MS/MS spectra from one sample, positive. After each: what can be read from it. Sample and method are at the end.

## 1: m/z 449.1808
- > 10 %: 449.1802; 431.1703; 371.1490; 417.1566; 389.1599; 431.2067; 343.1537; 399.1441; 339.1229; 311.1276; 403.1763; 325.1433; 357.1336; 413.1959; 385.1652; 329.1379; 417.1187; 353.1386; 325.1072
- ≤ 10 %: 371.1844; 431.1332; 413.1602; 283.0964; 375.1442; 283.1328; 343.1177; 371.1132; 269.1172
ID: The ion is C23H29O9+. Confidence 0.98. Retention 6.2 min.

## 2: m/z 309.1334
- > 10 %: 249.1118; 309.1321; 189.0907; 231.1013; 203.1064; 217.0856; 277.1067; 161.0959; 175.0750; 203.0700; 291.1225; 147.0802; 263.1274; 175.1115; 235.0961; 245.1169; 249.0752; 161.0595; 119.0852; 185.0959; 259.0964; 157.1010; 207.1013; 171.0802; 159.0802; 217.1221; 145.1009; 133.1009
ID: Likely formula C16H20O6 ([M+H]+, ion C16H21O6+). Confidence 0.86. Retention 6.2 min.

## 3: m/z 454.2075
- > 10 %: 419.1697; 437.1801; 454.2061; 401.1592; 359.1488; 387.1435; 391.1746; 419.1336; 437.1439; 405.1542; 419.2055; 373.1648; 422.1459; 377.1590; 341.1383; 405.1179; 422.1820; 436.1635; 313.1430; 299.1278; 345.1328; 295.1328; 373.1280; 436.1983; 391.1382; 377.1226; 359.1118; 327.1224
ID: Likely formula C22H28O9 ([M+NH4]+, ion C22H32NO9+). Confidence 0.98. Retention 6.2 min.

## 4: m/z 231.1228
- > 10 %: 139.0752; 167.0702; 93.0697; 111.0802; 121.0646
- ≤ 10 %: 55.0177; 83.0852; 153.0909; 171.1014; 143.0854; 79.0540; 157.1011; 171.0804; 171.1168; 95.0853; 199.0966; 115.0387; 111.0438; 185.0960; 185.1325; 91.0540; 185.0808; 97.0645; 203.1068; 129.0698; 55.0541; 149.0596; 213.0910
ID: Likely formula C11H18O5 ([M+H]+, ion C11H19O5+). Confidence 0.97. Retention 6.2 min.
Structure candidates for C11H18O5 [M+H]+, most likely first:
dimethyl 4-oxononanedioate, COC(=O)CCCCC(=O)CCC(=O)OC: 0.18
other: 0.82

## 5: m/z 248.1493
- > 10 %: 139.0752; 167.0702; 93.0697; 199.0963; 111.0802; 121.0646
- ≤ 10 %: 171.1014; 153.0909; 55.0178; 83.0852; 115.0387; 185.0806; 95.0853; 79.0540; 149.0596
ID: Likely formula C11H18O5 ([M+NH4]+, ion C11H22NO5+). Class: Keto acids and derivatives. Confidence 0.99. Retention 6.2 min.

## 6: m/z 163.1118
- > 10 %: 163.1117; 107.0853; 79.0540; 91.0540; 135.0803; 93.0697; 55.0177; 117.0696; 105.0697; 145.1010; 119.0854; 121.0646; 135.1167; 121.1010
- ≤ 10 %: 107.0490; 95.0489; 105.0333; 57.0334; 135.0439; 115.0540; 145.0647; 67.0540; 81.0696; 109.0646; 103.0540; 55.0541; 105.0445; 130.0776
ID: The ion is C11H15O+. Confidence 1.00. Retention 6.2 min.

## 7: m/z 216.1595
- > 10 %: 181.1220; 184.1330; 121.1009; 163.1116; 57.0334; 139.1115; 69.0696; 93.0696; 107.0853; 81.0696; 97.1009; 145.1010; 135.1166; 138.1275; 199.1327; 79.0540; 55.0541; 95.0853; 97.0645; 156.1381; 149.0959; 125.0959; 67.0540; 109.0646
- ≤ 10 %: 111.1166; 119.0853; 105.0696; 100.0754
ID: The ion is C11H22NO3+. Confidence 1.00. Retention 6.2 min.

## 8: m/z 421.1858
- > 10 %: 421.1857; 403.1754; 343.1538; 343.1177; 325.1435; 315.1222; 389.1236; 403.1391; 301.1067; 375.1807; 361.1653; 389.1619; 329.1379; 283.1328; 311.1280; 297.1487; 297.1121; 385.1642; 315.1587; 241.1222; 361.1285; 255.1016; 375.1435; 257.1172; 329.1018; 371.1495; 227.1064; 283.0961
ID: The ion is C22H29O8+. Confidence 0.97. Retention 6.2 min.

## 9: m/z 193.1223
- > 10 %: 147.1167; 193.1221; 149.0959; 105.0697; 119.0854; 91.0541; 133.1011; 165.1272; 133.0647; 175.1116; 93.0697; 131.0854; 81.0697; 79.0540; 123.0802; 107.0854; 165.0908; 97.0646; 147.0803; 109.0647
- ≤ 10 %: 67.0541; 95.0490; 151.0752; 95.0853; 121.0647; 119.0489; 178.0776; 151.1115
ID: The ion is C12H17O2+. Confidence 1.00. Retention 6.2 min.

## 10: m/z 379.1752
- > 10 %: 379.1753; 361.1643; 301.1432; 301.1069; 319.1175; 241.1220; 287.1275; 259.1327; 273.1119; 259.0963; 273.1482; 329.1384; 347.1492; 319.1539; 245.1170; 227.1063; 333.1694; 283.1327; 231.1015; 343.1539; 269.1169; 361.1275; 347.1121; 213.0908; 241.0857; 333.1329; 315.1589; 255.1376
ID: The ion is C20H27O7+. Confidence 1.00. Retention 6.2 min.

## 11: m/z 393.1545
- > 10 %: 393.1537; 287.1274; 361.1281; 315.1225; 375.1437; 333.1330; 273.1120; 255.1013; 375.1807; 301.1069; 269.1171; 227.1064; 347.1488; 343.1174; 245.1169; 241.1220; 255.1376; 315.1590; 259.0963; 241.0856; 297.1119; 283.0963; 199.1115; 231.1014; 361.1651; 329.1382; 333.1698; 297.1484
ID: The ion is C20H25O8+. Confidence 1.00. Retention 6.2 min.

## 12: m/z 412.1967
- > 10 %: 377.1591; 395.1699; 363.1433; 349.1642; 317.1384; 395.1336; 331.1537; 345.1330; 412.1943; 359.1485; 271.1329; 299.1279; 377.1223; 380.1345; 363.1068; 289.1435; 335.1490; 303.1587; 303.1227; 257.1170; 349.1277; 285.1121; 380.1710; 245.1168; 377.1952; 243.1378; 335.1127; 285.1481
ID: Likely formula C20H26O8 ([M+NH4]+, ion C20H30NO8+). Confidence 0.97. Retention 6.2 min.

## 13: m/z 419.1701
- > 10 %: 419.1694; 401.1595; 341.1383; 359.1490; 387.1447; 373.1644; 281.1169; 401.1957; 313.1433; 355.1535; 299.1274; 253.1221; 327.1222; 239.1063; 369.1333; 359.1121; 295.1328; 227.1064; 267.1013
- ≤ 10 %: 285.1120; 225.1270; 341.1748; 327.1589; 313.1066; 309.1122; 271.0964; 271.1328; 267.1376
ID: Tentative composition C22H27O8+. Confidence 0.88. Retention 6.2 min.

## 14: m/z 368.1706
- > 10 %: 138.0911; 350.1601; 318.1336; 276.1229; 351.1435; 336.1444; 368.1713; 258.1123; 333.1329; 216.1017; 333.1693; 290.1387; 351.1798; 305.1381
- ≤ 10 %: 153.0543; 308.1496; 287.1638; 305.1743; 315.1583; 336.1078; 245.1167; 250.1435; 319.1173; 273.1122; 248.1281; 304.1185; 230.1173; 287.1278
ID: The ion is C18H26NO7+. Confidence 0.97. Retention 6.3 min.

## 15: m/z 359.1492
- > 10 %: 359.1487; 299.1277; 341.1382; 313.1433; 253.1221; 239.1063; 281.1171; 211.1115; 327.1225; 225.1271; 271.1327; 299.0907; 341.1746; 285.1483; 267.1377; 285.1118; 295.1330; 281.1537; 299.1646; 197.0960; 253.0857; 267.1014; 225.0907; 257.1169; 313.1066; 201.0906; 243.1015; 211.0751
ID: The ion is C20H23O6+. Confidence 1.00. Retention 6.3 min.

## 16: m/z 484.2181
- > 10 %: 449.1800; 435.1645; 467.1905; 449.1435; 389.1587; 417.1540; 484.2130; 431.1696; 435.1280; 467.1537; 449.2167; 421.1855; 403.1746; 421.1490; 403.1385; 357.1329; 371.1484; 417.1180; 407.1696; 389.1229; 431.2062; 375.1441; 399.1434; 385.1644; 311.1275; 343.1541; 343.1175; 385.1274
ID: Likely formula C23H30O10 ([M+NH4]+, ion C23H34NO10+). Confidence 0.96. Retention 6.3 min.

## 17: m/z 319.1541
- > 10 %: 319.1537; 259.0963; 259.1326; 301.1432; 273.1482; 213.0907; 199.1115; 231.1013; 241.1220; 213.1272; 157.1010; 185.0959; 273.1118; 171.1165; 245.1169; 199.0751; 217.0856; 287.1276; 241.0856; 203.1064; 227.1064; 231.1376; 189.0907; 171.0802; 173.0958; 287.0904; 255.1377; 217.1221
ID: The ion is C18H23O5+. Confidence 1.00. Retention 6.3 min.

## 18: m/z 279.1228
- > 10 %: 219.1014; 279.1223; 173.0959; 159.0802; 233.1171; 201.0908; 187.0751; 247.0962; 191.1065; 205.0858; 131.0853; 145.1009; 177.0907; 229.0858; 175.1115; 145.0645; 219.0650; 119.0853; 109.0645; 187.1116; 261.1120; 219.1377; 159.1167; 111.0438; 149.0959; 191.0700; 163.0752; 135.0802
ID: The ion is C15H19O5+. Confidence 1.00. Retention 6.3 min.

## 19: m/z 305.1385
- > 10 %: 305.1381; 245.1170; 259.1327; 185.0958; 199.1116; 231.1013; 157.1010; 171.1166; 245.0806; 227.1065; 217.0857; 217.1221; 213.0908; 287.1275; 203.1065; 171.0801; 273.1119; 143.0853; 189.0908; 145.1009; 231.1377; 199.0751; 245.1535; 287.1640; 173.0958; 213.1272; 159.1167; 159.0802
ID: The ion is C17H21O5+. Confidence 1.00. Retention 6.3 min.

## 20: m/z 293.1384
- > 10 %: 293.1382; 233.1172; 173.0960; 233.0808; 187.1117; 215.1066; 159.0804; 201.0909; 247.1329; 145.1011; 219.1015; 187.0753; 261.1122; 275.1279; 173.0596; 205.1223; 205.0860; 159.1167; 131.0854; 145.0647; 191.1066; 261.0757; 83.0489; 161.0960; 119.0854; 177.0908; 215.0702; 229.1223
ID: The ion is C16H21O5+. Confidence 1.00. Retention 6.3 min.

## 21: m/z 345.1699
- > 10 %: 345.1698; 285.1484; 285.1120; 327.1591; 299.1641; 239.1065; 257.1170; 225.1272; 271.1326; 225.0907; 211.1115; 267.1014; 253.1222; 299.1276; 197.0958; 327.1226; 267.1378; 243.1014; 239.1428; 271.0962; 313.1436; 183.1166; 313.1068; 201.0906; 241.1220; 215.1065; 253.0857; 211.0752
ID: The ion is C20H25O5+. Confidence 1.00. Retention 6.3 min.

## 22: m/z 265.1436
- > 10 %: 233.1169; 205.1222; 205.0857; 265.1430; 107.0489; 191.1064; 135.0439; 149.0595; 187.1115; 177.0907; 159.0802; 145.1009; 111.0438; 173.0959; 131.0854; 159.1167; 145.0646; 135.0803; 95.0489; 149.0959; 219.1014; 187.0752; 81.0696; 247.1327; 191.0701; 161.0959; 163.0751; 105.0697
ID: The ion is C15H21O4+. Confidence 1.00. Retention 6.3 min.

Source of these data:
Mass spectrometer: Orbitrap Fusion Lumos
Material: marine dissolved organic matter
Method: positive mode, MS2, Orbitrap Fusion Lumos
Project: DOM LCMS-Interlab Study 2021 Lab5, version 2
